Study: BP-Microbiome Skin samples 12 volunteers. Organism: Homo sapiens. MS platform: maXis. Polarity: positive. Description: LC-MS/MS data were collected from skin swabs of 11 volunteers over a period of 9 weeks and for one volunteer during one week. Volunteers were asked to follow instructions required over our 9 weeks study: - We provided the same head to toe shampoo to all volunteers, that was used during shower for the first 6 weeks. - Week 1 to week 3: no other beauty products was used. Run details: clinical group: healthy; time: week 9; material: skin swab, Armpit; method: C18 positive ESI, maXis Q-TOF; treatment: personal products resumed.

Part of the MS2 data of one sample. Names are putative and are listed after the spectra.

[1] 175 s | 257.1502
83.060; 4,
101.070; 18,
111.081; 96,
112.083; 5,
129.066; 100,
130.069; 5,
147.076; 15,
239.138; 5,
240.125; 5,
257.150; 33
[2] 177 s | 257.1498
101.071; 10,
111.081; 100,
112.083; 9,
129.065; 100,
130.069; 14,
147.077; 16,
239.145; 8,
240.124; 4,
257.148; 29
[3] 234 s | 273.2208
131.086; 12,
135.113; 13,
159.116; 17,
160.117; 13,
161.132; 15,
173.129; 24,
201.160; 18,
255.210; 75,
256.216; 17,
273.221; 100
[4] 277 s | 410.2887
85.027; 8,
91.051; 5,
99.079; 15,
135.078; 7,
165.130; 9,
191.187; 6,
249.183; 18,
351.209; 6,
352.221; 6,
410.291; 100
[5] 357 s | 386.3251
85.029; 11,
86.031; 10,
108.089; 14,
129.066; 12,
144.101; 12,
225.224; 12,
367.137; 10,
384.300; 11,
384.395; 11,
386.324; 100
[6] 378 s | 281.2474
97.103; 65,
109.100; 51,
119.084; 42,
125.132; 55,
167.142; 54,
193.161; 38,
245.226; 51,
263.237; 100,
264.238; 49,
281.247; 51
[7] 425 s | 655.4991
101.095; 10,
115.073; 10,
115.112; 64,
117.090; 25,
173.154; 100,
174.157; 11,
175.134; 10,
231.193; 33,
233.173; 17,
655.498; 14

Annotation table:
1 (257.1502): Ion formula C12H21N2O4+; adduct and structure open. Confidence 1.00.
Peaks:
- 83.060 C4H7N2+ (loss of C8H14O4)
- 101.070 C4H9N2O+ (loss of C8H12O3)
- 111.081 C7H11O+ (loss of C5H10N2O3)
- 129.066 C5H9N2O2+ (loss of C7H12O2)
- 147.076 C5H11N2O3+ (loss of C7H10O)
- 239.138 C12H19N2O3+ (loss of H2O)
- 240.125 C12H18NO4+ (loss of NH3)
- 257.150 C12H21N2O4+ (precursor)
2 (257.1498): Likely formula C12H20N2O4 ([M+H]+, ion C12H21N2O4+).
Peaks:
- 101.071 C4H9N2O+ (loss of C8H12O3)
- 111.081 C7H11O+ (loss of C5H10N2O3)
- 129.065 C5H9N2O2+ (loss of C7H12O2)
- 147.077 C5H11N2O3+ (loss of C7H10O)
- 240.124 C12H18NO4+ (loss of NH3)
- 257.148 C12H21N2O4+ (precursor)
Chance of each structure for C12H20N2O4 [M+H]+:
- N(2)-[(2E)-3-methylhex-2-enoyl]-glutamine, CCCC(C)=CC(=O)NC(CCC(N)=O)C(=O)O: 30%
- other: 70%
3 (273.2208): Ion formula C19H29O+; adduct and structure open.
Peaks:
- 131.086 C10H11+ (loss of C9H18O)
- 159.116 C12H15+ (loss of C7H14O)
- 161.132 C12H17+ (loss of C7H12O)
- 255.210 C19H27+ (loss of H2O)
- 273.221 C19H29O+ (precursor)
4 (410.2887): [M+H]+ of CAR 16:3;O, C23H39NO5 (rule-based lipid annotation).
Peaks:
- 85.027 C4H5O2+
- 249.183 C16H25O2+ (loss of C7H15NO3)
- 410.291 C23H40NO5+ (precursor)
5 (386.3251): CAR 15:0, C22H43NO4, [M+H]+; acylcarnitine by its class-specific fragments.
Peaks:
- 85.029 C4H5O2+
- 144.101 C7H14NO2+
- 386.324 C22H44NO4+ (precursor)
6 (281.2474): Ion formula C18H33O2+; adduct and structure open.
Peaks:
- 109.100 C8H13+ (loss of C10H20O2)
- 119.084 C9H11+ (loss of C9H22O2)
- 125.132 C9H17+ (loss of C9H16O2)
- 167.142 C11H19O+ (loss of C7H14O)
- 245.226 C18H29+ (loss of 2 H2O)
- 263.237 C18H31O+ (loss of H2O)
- 281.247 C18H33O2+ (precursor)
7 (655.4991): Likely formula C34H70O11 ([M+H]+, ion C34H71O11+).
Peaks:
- 101.095 C6H13O+
- 115.112 C7H15O+
- 117.090 C6H13O2+
- 173.154 C10H21O2+
- 175.134 C9H19O3+
- 231.193 C13H27O3+
- 233.173 C12H25O4+
- 655.498 C34H71O11+ (precursor)
Chance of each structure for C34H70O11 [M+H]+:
- CCCCOC(C)COC(C)COC(C)COC(C)COC(C)COC(C)COC(C)COC(C)COC(C)COC(C)CO: 23%
- CCCCOCC(C)OCC(C)OCC(C)OCC(C)OCC(C)OCC(C)OCC(C)OCC(C)OCC(C)OCC(C)O (in silico): 8%
- other: 69%
